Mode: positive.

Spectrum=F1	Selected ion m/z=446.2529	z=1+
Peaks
(55.0545,15)
(57.0337,14)
(61.0286,11)
(69.0335,71) "C4H5O+"
(75.0262,12)
(83.0491,24)
(85.0284,21)
(91.0616,19)
(105.0699,13)
(107.0855,216) "C8H11+"
(111.0439,19)
(119.0855,999) "C9H11+"
(129.0546,26)
(133.0648,14)
(135.0803,262) "C9H11O+"
(147.0653,20)
(281.1384,33)
(415.2118,62) "C24H31O6+ (loss of CH5N)"
Assignment: Likely formula C25H32O6 ([M+NH4]+, ion C25H36NO6+). Retention time: 6.6 min.
Candidates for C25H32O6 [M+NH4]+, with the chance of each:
- Cc1ccc(C2OC(C(O)CO)C3OC(c4ccc(C)c(C)c4)OC(C)C3O2)cc1C: 0.13
- Cc1ccc(C2OC3COC(c4ccc(C(C)C)cc4)OC3C(C(O)CO)O2)cc1C: 0.09
- Cc1ccc(C2OCC3OC(c4ccc(C(C)C)cc4)OC(C(O)CO)C3O2)cc1C: 0.05
- not listed: 0.73

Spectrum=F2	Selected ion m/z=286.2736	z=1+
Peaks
(55.0544,90) "C4H7+"
(56.0497,145) "C3H6N+"
(57.0701,132) "C4H9+"
(60.0446,155) "C2H6NO+"
(67.0542,71) "C5H7+"
(69.0699,96) "C5H9+"
(71.0855,60) "C5H11+"
(81.0698,79) "C6H9+"
(83.0855,49) "C6H11+"
(86.0600,74) "C4H8NO+"
(93.0699,38) "C7H9+"
(95.0854,118) "C7H11+"
(97.1012,42) "C7H13+"
(240.2680,79) "C16H34N+ (loss of CH2O2)"
(250.2511,47)
(256.2633,311) "C16H34NO+ (loss of CH2O)"
(268.2633,186) "C17H34NO+ (loss of H2O)"
(286.2741,999) "C17H36NO2+ precursor"
Assignment: The ion is C17H36NO2+. Likely class: Organooxygen compounds. Retention time: 6.6 min.

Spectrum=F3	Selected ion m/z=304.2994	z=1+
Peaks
(58.0653,406) "C3H8N+"
(106.8470,33)
(113.0594,195)
(168.9583,35)
(212.2370,280) "C14H30N+ (loss of C7H8)"
(304.2997,999) "C21H38N+ precursor"
Assignment: [M]+ of C21H38N: Benzododecinium, CCCCCCCCCCCC[N+](C)(C)Cc1ccccc1, or an isomer much like it. Likely class: Benzene and substituted derivatives. Retention time: 6.6 min.
Candidates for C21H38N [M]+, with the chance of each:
- Benzododecinium, CCCCCCCCCCCC[N+](C)(C)Cc1ccccc1: 0.96
- not listed: 0.04

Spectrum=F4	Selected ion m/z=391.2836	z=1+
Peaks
(81.0698,285) "C6H9+"
(93.0697,234) "C7H9+"
(95.0854,197) "C7H11+"
(105.0698,276) "C8H9+"
(107.0854,264) "C8H11+"
(121.1010,195) "C9H13+"
(133.1008,179) "C10H13+"
(145.1011,779) "C11H13+"
(147.1165,194) "C11H15+"
(149.1322,219) "C11H17+"
(159.1166,188) "C12H15+"
(199.1485,187) "C15H19+"
(213.1641,194) "C16H21+"
(215.1790,176) "C16H23+"
(309.2572,999) "C23H33+ (loss of CH6O4)"
(337.2516,231) "C24H33O+ (loss of 3 H2O)"
(355.2624,869) "C24H35O2+ (loss of 2 H2O)"
(373.2725,568) "C24H37O3+ (loss of H2O)"
Assignment: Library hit: 12-Ketolithocholic acid; C24H38O4; [M+H]+; CC(CCC(=O)O)C1CCC2C3CCC4CC(O)CCC4(C)C3CC(=O)C12C. A positional isomer or stereoisomer could give the same spectrum. Compound class: Lipids and lipid-like molecules / Steroids and steroid derivatives. Retention time: 6.6 min.

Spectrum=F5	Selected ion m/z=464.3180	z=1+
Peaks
(75.0263,999) "C3H7S+"
(81.0697,110) "C6H9+"
(92.0528,181) "C3H10NS+"
(93.0699,98) "C7H9+"
(95.0857,104) "C7H11+"
(105.0699,87) "C8H9+"
(107.0853,101) "C8H11+"
(109.1011,64) "C8H13+"
(119.0855,69) "C9H11+"
(145.1013,274) "C11H13+"
(147.1168,70) "C11H15+"
(149.1322,94) "C11H17+"
(159.1165,71) "C12H15+"
(309.2573,196)
(337.2521,90) "C24H33O+"
(355.2632,84) "C24H35O2+"
(446.3057,108)
(464.3187,854) "C27H46NO3S+ precursor"
Assignment: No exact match. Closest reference: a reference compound, CSCCNC1CCC2(C)C(C1)CC(O)C1C2CC(O)C2(C)C(C(C)CCC(=O)O)CCC12 ([M+H]+ 482.3299), shifted by -18.0106 (-H2O). (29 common, 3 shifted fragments) That gives C27H46NO3S+. Probably water lost: an anhydro form, or an in-source dehydration ion of the same compound; the site is not known. The link is tentative. Retention time: 6.6 min.

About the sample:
Sample origin: Mus musculus
Mass spectrometer: Q Exactive
Run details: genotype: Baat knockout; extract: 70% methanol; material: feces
Study: BAAT knockout mouse metabolome
Accession: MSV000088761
